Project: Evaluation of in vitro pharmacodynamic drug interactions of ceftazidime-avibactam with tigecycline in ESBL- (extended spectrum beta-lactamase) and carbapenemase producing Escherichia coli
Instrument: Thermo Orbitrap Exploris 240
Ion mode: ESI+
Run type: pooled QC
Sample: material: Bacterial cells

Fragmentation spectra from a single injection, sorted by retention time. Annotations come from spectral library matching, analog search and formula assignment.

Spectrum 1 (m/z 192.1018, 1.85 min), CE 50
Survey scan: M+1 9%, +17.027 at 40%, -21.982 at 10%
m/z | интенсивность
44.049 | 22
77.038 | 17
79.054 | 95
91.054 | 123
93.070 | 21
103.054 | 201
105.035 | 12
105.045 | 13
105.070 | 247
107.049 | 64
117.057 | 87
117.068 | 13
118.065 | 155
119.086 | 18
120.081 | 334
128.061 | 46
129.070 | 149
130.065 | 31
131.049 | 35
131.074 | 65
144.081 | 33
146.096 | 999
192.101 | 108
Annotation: Assigned ions: 146.096 C10H12N+, 120.081 C8H10N+, 105.070 C8H9+, 103.054 C8H7+. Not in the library, but it fragments like 2-Hydroxy-N-phenylpropanamide (CC(O)C(=O)Nc1ccccc1) offset by +26.0157 = +C2H2. That gives C11H13NO2 ([M+H]+). Probably C2H2 more (two carbons and a double bond); the site is not known. The formula is firmer than the structure.

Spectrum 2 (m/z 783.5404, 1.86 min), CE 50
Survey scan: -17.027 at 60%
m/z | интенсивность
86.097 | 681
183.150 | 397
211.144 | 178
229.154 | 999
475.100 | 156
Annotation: Not annotated.

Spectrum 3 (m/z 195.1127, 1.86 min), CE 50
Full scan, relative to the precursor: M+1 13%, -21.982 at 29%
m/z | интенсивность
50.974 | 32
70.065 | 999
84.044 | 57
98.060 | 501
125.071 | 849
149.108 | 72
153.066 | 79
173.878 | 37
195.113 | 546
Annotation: Main product ions: 125.071 C6H9N2O+, 70.065 C4H8N+. Composition C10H15N2O2+; not identified further. Confidence 1.00.

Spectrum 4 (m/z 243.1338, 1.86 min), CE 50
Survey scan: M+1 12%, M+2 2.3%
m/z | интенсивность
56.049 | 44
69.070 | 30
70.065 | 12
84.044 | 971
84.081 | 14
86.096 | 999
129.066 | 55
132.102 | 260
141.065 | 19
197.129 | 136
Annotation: Main product ions: 132.102 C6H14NO2+, 86.096 C5H12N+, 84.044 C4H6NO+. Level 3: related to the [M+H]+ ion of Pyroglutamylvaline, CC(C)C(NC(=O)C1CCC(=O)N1)C(=O)O, with +CH2 (+14.0157 Da). Likely C11H18N2O4, observed as [M+H]+. Probably one more CH2 (methylated form or homolog); the site is not known. The link is tentative.

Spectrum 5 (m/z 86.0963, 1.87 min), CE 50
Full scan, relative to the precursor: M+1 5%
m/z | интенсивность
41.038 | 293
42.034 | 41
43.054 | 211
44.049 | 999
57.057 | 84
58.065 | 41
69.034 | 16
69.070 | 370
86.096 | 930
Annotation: Assigned ions: 69.070 C5H9+, 44.049 C2H6N+. Composition C5H12N+; not identified further. May be an in-source fragment. Confidence 1.00.

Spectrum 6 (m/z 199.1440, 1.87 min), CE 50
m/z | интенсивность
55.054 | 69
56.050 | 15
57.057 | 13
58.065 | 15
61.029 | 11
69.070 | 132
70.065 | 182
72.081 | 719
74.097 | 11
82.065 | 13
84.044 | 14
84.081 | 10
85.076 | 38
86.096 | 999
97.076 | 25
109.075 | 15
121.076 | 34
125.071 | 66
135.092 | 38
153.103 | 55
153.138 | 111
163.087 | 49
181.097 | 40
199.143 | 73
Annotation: Assigned ions: 86.096 C5H12N+, 72.081 C4H10N+. Composition C10H19N2O2+; not identified further. Confidence 1.00.
Candidates for C10H18N2O2 [M+H]+, with the chance of each: 3,6-Diisopropylpiperazine-2,5-dione, CC(C)C1NC(=O)C(C(C)C)NC1=O, p=0.22 | 3-propan-2-yl-6-propylpiperazine-2,5-dione, CCCC1NC(=O)C(C(C)C)NC1=O, p=0.14 | none of these, p=0.64

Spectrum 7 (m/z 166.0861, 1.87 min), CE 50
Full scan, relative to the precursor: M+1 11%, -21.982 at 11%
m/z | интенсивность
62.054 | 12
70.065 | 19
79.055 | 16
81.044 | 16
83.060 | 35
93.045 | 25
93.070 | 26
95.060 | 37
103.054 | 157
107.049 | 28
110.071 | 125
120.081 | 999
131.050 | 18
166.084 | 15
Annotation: Assigned ions: 120.081 C8H10N+, 103.054 C8H7+. Composition C9H12NO2+; not identified further. Likely class: Carboxylic acids and derivatives. May be an in-source fragment. Confidence 1.00.

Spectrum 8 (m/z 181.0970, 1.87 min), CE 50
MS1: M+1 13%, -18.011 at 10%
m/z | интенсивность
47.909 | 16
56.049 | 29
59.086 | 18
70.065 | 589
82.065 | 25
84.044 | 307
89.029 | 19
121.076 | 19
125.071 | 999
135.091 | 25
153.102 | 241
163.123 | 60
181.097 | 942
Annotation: Composition C9H13N2O2+; not identified further. May be an in-source fragment. Confidence 0.99.

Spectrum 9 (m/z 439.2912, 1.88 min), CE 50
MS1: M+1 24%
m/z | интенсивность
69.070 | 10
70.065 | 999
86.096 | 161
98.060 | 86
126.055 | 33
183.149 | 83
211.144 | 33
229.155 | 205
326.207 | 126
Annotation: Peaks explained: 326.207 C16H28N3O4+, 229.155 C11H21N2O3+, 86.096 C5H12N+, 70.065 C4H8N+. Ion C22H39N4O5+, likely [M+H]+ of C22H38N4O5; structure open. Likely class: Polypeptides. Confidence 1.00.
Candidates for C22H38N4O5 [M+H]+, with the chance of each: CC(C)CC(N)C(=O)N1CCCC1C(=O)N1CCCC1C(=O)NC(CC(C)C)C(=O)O, p=0.04 | CCC(C)C(NC(=O)C1CCCN1C(=O)C1CCCN1C(=O)C(N)CC(C)C)C(=O)O (in silico), p=0.04 | CCC(C)C(N)C(=O)N1CCCC1C(=O)N1CCCC1C(=O)NC(C(=O)O)C(C)CC (in silico), p=0.03 | CCC(C)C(N)C(=O)N1CCCC1C(=O)N1CCCC1C(=O)NC(CC(C)C)C(=O)O (in silico), p=0.03 | none of these, p=0.86

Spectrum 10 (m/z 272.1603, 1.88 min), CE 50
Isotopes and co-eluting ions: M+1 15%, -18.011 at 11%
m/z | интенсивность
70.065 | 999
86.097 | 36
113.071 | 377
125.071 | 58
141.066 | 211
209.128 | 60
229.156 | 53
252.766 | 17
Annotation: Ion C12H22N3O4+, likely [M+H]+ of C12H21N3O4; structure open. Likely class: Carboxylic acids and derivatives. Confidence 1.00.
Candidates for C12H21N3O4 [M+H]+, with the chance of each: CCC(C)C(NC(=O)C1CCCN1C(N)=O)C(=O)O (in silico), p=0.14 | CC(C)CC(NC(=O)C1CCCN1C(N)=O)C(=O)O (in silico), p=0.03 | none of these, p=0.83

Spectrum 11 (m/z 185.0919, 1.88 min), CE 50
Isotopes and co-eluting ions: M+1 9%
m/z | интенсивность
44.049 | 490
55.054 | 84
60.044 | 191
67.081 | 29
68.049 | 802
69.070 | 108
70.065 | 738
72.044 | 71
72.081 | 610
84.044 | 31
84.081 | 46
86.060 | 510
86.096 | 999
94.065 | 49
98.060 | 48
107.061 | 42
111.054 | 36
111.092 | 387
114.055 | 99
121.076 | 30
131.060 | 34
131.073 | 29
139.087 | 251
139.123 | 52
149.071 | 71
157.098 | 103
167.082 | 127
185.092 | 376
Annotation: Assigned ions: 86.096 C5H12N+, 86.060 C4H8NO+, 72.081 C4H10N+, 70.065 C4H8N+, 68.049 C4H6N+, 44.049 C2H6N+. Composition C8H13N2O3+; not identified further. Confidence 1.00.
Candidates for C8H12N2O3 [M+H]+, with the chance of each: 3-[3-(hydroxymethyl)pyrazin-2-yl]propane-1,2-diol, OCc1nccnc1CC(O)CO, p=0.08 | 4-pyrazin-2-ylbutane-1,2,3-triol, OCC(O)C(O)Cc1cnccn1, p=0.04 | none of these, p=0.88

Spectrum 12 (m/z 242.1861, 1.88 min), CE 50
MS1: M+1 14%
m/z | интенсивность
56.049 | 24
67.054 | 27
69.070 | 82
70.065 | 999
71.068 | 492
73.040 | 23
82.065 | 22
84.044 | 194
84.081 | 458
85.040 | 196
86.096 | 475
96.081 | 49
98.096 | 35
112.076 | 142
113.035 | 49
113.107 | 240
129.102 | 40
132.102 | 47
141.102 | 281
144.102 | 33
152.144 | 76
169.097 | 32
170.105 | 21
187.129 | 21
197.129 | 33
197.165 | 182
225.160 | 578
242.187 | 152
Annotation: Fragment formulas: 225.160 C12H21N2O2+, 86.096 C5H12N+, 84.081 C5H10N+, 70.065 C4H8N+. Composition C12H24N3O2+; not identified further. Confidence 0.98.
Candidates for C12H23N3O2 [M+H]+, with the chance of each: 3-(4-aminobutyl)-6-(2-methylpropyl)piperazine-2,5-dione, CC(C)CC1NC(=O)C(CCCCN)NC1=O, p=0.34 | 3-(4-aminobutyl)-6-[(2S)-butan-2-yl]piperazine-2,5-dione, CCC(C)C1NC(=O)C(CCCCN)NC1=O (in silico), p=0.12 | none of these, p=0.54

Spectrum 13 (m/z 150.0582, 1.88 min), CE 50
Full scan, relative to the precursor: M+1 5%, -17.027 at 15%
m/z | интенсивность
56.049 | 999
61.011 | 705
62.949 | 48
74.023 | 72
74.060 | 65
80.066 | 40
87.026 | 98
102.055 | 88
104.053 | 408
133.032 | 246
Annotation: Losses: H3N (ammonia) to 133.032, CH2O2 (formic acid (or H2O + CO)) to 104.053, CH4S (methanethiol) to 102.055. C5H11NO2S, seen as [M+H]+. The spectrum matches Methionine, CSCCC(N)C(=O)O (MSI level 2).

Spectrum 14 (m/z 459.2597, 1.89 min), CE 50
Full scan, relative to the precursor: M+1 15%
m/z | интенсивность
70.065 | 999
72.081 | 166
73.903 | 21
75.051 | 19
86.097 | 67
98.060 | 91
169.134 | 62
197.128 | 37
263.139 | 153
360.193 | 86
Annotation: Peaks explained: 72.081 C4H10N+, 70.065 C4H8N+. Ion C24H35N4O5+, likely [M+H]+ of C24H34N4O5; structure open. Confidence 1.00.
Candidates for C24H34N4O5 [M+H]+, with the chance of each: CC(C)C(N)C(=O)N1CCCC1C(=O)N1CCCC1C(=O)NC(Cc1ccccc1)C(=O)O (in silico), p=0.22 | none of these, p=0.78

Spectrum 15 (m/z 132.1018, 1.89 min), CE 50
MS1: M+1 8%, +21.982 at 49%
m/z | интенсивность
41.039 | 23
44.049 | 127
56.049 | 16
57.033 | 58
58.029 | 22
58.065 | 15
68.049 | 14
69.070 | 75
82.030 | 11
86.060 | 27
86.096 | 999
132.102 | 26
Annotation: Fragment formulas: 86.096 C5H12N+, 69.070 C5H9+, 57.033 C3H5O+, 44.049 C2H6N+. Composition C6H14NO2+; not identified further. Likely class: Carboxylic acids and derivatives. Confidence 1.00.

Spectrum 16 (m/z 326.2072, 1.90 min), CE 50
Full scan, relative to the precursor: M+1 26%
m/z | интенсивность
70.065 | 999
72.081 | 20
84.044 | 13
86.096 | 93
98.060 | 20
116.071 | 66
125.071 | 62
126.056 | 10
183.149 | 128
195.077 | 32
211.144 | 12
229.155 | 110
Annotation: Fragment formulas: 229.155 C11H21N2O3+, 183.149 C10H19N2O+, 125.071 C6H9N2O+, 116.071 C5H10NO2+, 86.096 C5H12N+, 70.065 C4H8N+. Ion C16H28N3O4+, likely [M+H]+ of C16H27N3O4; structure open. Confidence 0.99.
Candidates for C16H27N3O4 [M+H]+, with the chance of each: Pro-Ile-Pro, CCC(C)C(NC(=O)C1CCCN1)C(=O)N1CCCC1C(=O)O, p=0.16 | Ile-Pro-Pro, CCC(C)C(N)C(=O)N1CCCC1C(=O)N1CCCC1C(=O)O, p=0.08 | Pro-Leu-Pro, CC(C)CC(NC(=O)C1CCCN1)C(=O)N1CCCC1C(=O)O, p=0.07 | none of these, p=0.69

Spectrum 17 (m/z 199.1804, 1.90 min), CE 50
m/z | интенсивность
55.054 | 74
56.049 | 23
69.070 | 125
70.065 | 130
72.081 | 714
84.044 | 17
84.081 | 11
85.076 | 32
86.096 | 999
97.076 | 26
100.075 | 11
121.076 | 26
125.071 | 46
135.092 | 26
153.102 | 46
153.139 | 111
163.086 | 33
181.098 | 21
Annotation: Main product ions: 86.096 C5H12N+, 72.081 C4H10N+, 70.065 C4H8N+. Composition C11H23N2O+; not identified further. Confidence 0.94.

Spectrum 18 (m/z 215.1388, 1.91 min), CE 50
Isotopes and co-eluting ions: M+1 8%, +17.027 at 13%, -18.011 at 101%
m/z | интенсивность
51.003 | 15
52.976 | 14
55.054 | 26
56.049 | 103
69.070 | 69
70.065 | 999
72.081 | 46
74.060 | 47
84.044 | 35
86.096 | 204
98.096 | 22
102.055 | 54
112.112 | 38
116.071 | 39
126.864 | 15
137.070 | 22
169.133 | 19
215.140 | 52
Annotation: Characteristic ions: 70.065 pyrrolinium (proline/pyrrolidine immonium). Formula C10H18N2O3, ion [M+H]+. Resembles H-Pro-Val-OH (CC(C)C(NC(=O)C1CCCN1)C(=O)O) but not peak for peak; possibly an isomer.

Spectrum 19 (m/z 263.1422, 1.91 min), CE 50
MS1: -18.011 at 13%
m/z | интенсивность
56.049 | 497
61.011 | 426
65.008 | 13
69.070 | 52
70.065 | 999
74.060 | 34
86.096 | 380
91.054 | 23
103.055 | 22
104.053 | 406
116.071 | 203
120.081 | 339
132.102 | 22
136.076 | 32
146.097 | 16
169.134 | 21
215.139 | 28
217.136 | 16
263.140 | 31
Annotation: Peaks explained: 104.053 C4H10NS+, 70.065 C4H8N+, 61.011 C2H5S+, 56.049 C3H6N+. Composition C11H23N2O3S+; not identified further. Likely class: Carboxylic acids and derivatives. Confidence 1.00.

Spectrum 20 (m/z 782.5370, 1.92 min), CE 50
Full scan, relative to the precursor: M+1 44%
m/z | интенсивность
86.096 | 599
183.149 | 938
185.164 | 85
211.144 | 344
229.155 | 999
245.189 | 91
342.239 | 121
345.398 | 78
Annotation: No annotation.

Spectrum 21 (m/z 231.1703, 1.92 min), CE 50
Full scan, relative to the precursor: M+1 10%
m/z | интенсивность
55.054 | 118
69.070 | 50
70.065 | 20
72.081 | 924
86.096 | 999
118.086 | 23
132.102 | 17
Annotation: Main product ions: 86.096 C5H12N+, 72.081 C4H10N+, 55.054 C4H7+. Level 3: C11H22N2O3 | [M+H]+ | ValylIsoleucine or isomer | CCC(C)C(NC(=O)C(N)C(C)C)C(=O)O Could also be Leucylvaline (CC(C)CC(N)C(=O)NC(C(=O)O)C(C)C).

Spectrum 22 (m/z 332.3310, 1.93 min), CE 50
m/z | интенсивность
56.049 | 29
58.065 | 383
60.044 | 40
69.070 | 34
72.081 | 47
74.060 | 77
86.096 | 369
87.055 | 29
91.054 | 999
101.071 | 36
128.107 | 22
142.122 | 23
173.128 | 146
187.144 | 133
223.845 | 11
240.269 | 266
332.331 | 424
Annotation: Ion C23H42N+, likely [M]+ of C23H42N; structure open. Likely class: Benzene and substituted derivatives. Confidence 0.95.
Candidates for C23H42N [M]+, with the chance of each: benzyl-dodecyl-diethylazanium, CCCCCCCCCCCC[N+](CC)(CC)Cc1ccccc1, p=0.23 | Benzyl-dimethyl-tetradecylammonium, CCCCCCCCCCCCCC[N+](C)(C)Cc1ccccc1, p=0.07 | none of these, p=0.70
